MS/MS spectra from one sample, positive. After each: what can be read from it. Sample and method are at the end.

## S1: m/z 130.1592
> (53.003 412)
> (69.071 3430) = C5H9+ (C3H11N lost)
> (72.082 448) = C4H10N+ (C4H10 lost)
> (74.024 1783)
> (74.097 466) = C4H12N+ (C4H8 lost)
> (84.082 1017)
> (86.097 1516) = C5H12N+ (C3H8 lost)
> (88.076 543)
> (88.113 9999) = C5H14N+ (C3H6 lost)
> (95.050 643)
> (96.056 395)
> (103.055 1921)
> (112.076 1993)
> (125.854 409)
> (130.159 6610) = C8H20N+ precursor
ID: Composition C8H20N+; not identified further. Class: Organonitrogen compounds. (p = 1.00). Elutes at 11.7 min. CE 55.

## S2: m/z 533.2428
> (72.082 1013) = C4H10N+
> (98.061 588) = C5H8NO+
> (178.078 4265) = C14H10+•
> (179.086 9999) = C14H11+
> (180.089 825)
ID: Composition C34H33N2O4+; not identified further. (p = 0.93). Elutes at 11.7 min. CE 55.

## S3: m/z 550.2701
> (72.082 924) = C4H10N+
> (98.061 595) = C5H8NO+
> (177.070 349)
> (178.078 2593) = C14H10+•
> (179.086 9999) = C14H11+
> (180.089 706)
> (204.832 618)
> (304.878 393)
> (327.079 355)
ID: Composition C34H36N3O4+; not identified further. This ion alone may not settle the call. (p = 0.91). Elutes at 11.8 min. CE 55.

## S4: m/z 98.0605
> (53.039 567) = C4H5+ (CH3NO lost)
> (55.019 829) = C3H3O+ (C2H5N lost)
> (55.055 9999) = C4H7+ (HNCO lost)
> (56.014 5908) = C2H2NO+ (C3H6 lost)
> (56.058 456)
> (56.966 380)
> (70.066 853) = C4H8N+ (CO lost)
> (72.938 391)
> (91.051 303)
> (98.061 3100) = C5H8NO+ precursor
ID: Composition C5H8NO+; not identified further. (p = 1.00). Elutes at 11.7 min. CE 55.

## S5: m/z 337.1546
> (55.055 410) = C4H7+
> (72.082 292)
> (98.061 690) = C5H8NO+
> (178.078 6840) = C14H10+•
> (179.086 9999) = C14H11+
> (180.089 710)
> (304.881 491)
ID: Ion formula probably C20H21N2O3+. (p = 0.51). Elutes at 11.8 min. CE 55.

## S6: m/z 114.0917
> (55.055 7411) = C4H7+ (C2H5NO lost)
> (56.014 792) = C2H2NO+ (C4H10 lost)
> (69.071 999) = C5H9+ (CH3NO lost)
> (70.066 992) = C4H8N+ (C2H4O lost)
> (72.082 3894) = C4H10N+ (C2H2O lost)
> (72.938 3371)
> (79.055 1017) = C6H7+ (H2O + NH3 lost)
> (90.948 732)
> (96.081 553) = C6H10N+ (H2O lost)
> (97.065 400) = C6H9O+ (NH3 lost)
> (98.061 9999) = C5H8NO+ (CH4 lost)
> (108.907 377)
> (114.092 5107) = C6H12NO+ precursor
ID: C6H12NO+; most likely C6H11NO as [M+H]+. No structure assigned. (p = 0.91). Elutes at 11.7 min. CE 55.
Possible structures (probability): Caprolactam, OC1=NCCCCC1 as [M+H]+: 41%; beta-Homovaline, CC(C)C(N)CC(=O)O as [M+H-H2O]+: 16%; something else: 43%

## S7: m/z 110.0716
> (55.055 643) = C4H7+ (CHN3 lost)
> (63.090 608)
> (67.055 832)
> (68.050 1548) = C4H6N+ (CH2N2 lost)
> (69.045 1470) = C3H5N2+ (C2H3N lost)
> (70.066 1355) = C4H8N+ (CN2 lost)
> (83.061 603) = C4H7N2+ (HCN lost)
> (87.978 595)
> (88.005 839)
> (88.063 628)
> (93.045 1022) = C5H5N2+ (NH3 lost)
> (110.072 9999) = C5H8N3+ precursor
ID: Composition C5H8N3+; not identified further. (p = 1.00). Elutes at 11.7 min. CE 55.

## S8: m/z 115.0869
> (55.019 370)
> (55.055 6064) = C4H7+ (CH4N2O lost)
> (56.014 687) = C2H2NO+ (C3H9N lost)
> (60.888 383)
> (69.071 495)
> (70.066 688) = C4H8N+ (CH3NO lost)
> (72.082 4470) = C4H10N+ (HNCO lost)
> (98.061 9999) = C5H8NO+ (NH3 lost)
> (115.087 3962) = C5H11N2O+ precursor
ID: C5H11N2O+; most likely C5H10N2O as [M+H]+. No structure assigned. (p = 0.92). Elutes at 11.8 min. CE 55.
Possible structures for C5H10N2O [M+H]+ (probability): pyrrolidine-1-carboxamide, NC(=O)N1CCCC1: 43%; 1,3-diazepan-2-one, O=C1NCCCCN1: 4%; something else: 53%

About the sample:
Species: Bacteroides thetaiotaomicron
MS platform: Thermo Q-Exactive HF
This injection: material: microbial cells; treatment: 13C-labelled inulin tracer; method: Fmoc-derivatization-LC-HRMS; time: 24 h; strain: ATCC 29148
Dataset: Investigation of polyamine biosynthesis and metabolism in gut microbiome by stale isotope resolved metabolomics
